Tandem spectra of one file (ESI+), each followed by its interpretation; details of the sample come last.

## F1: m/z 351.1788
107.0501 = 5 C7H7O+ / 209.0814 = 2 C11H13O4+ (C6H15NaO2 lost) / 223.1305 = 3 C11H20NaO3+ (C6H8O3 lost) / 265.0756 = 2 / 289.0732 = 2 / 333.1686 = 10 C17H26NaO5+ (H2O lost) / 335.1853 = 4 / 349.1626 = 9 / 349.1990 = 4 / 351.1788 = 100 precursor
-> Likely formula C17H28O6 ([M+Na]+, ion C17H28NaO6+). Retention 4.2 min.

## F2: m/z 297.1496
107.0497 = 30 C7H7O+ (C12H14O2 lost) / 151.0391 = 19 C8H7O3+ (C11H14 lost) / 181.0654 = 20 C13H9O+ (C6H12O2 lost) / 195.0804 = 21 C14H11O+ (C5H10O2 lost) / 199.0751 = 44 C13H11O2+ (C6H10O lost) / 211.0757 = 95 C14H11O2+ (C5H10O lost) / 219.0818 = 52 C16H11O+ (C3H10O2 lost) / 223.0760 = 76 C15H11O2+ (C4H10O lost) / 237.0909 = 100 C16H13O2+ (C3H8O lost) / 279.1378 = 29 C19H19O2+ (H2O lost)
-> The ion is C19H21O3+. Retention 4.3 min.

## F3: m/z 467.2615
251.1246 = 4 / 307.1544 = 5 / 345.1818 = 7 C19H25N2O4+ (C2H10N4O2 lost) / 351.1789 = 14 / 409.2099 = 4 C19H29N4O6+ (C2H6N2 lost) / 449.2538 = 12 C21H33N6O5+ (H2O lost) / 451.2693 = 4 / 464.2309 = 5 / 465.2467 = 73 / 467.2617 = 100 precursor
-> Best formula C21H34N6O6 as [M+H]+; not identified further. Retention 4.5 min.

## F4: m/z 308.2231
122.0608 = 5 C7H8NO+ (C11H22O2 lost) / 123.0678 = 4 / 136.0758 = 5 C8H10NO+ (C10H20O2 lost) / 179.1326 = 10 / 192.1388 = 5 C12H18NO+ (C6H12O2 lost) / 262.2176 = 12 C17H28NO+ (CH2O2 lost) / 290.2130 = 80 C18H28NO2+ (H2O lost) / 291.2154 = 12 / 308.2232 = 100 precursor
-> Likely formula C18H29NO3 ([M+H]+, ion C18H30NO3+). Retention 4.8 min.

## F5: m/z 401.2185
83.0848 = 95 C6H11+ / 97.1022 = 49 C7H13+ / 107.0877 = 37 / 111.0816 = 89 C7H11O+ / 125.0970 = 85 / 133.1019 = 42 C10H13+ / 139.0762 = 50 C8H11O2+ / 151.0771 = 45 C9H11O2+ / 157.0874 = 100 C8H13O3+ / 171.1030 = 58 C9H15O3+
-> The ion is C20H33O8+. Retention 5.2 min.

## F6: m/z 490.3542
161.1334 = 16 C12H17+ / 255.2125 = 20 C19H27+ / 273.2227 = 50 C19H29O+ / 383.2959 = 31 C26H39O2+ (C3H9NO3 lost) / 412.3217 = 27 C27H42NO2+ (C2H6O3 lost) / 413.3264 = 12 / 430.3336 = 100 C27H44NO3+ (C2H4O2 lost) / 431.3369 = 29 / 472.3441 = 14 C29H46NO4+ (H2O lost) / 490.3544 = 40 precursor
-> Likely formula C29H47NO5 ([M+H]+, ion C29H48NO5+). Class: Steroids and steroid derivatives. Retention 5.2 min.
Ranked candidates for C29H47NO5 [M+H]+: CC(=O)OC1CC(CO)CNC12OC1CC3C4CCC5CC(O)CCC5(C)C4CCC3(C)C1C2C (in silico) 15%; CC(=O)OC1CCC2(C)C(CCC3C2CCC2(C)C3CC3OC4(NCC(CO)CC4O)C(C)C32)C1 (in silico) 3%; none of these 82%

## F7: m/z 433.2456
97.1015 = 31 C7H13+ / 107.0860 = 12 C8H11+ / 125.0965 = 70 / 171.1021 = 68 C9H15O3+ / 189.1128 = 32 C9H17O4+ / 227.1288 = 100 C12H19O4+ / 228.1325 = 15 / 245.1391 = 89 C12H21O5+ (C9H16O4 lost) / 246.1427 = 11 / 415.2346 = 11 C21H35O8+ (H2O lost)
-> Tentative composition C21H37O9+. Retention 5.4 min.

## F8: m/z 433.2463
97.1020 = 33 C7H13+ / 107.0860 = 15 C8H11+ / 125.0966 = 81 / 171.1023 = 75 C9H15O3+ / 189.1132 = 41 C9H17O4+ / 227.1283 = 100 C12H19O4+ / 228.1319 = 14 / 245.1394 = 95 C12H21O5+ (C9H16O4 lost) / 415.2325 = 13 C21H35O8+ (H2O lost) / 431.2429 = 13
-> Tentative composition C21H37O9+. Retention 5.4 min.

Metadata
Species: Homo sapiens
Mass spectrometer: maXis
Study design: Untargeted metabolomics of human fecal and plasma samples, a subset of two larger datasets, matched between the two sample types.
Preparation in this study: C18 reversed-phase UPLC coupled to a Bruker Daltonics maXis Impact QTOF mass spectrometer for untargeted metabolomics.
This injection: method: C18 RP-UPLC, Bruker maXis Impact
Data set: ONR Fecal match - ONR Plasma match
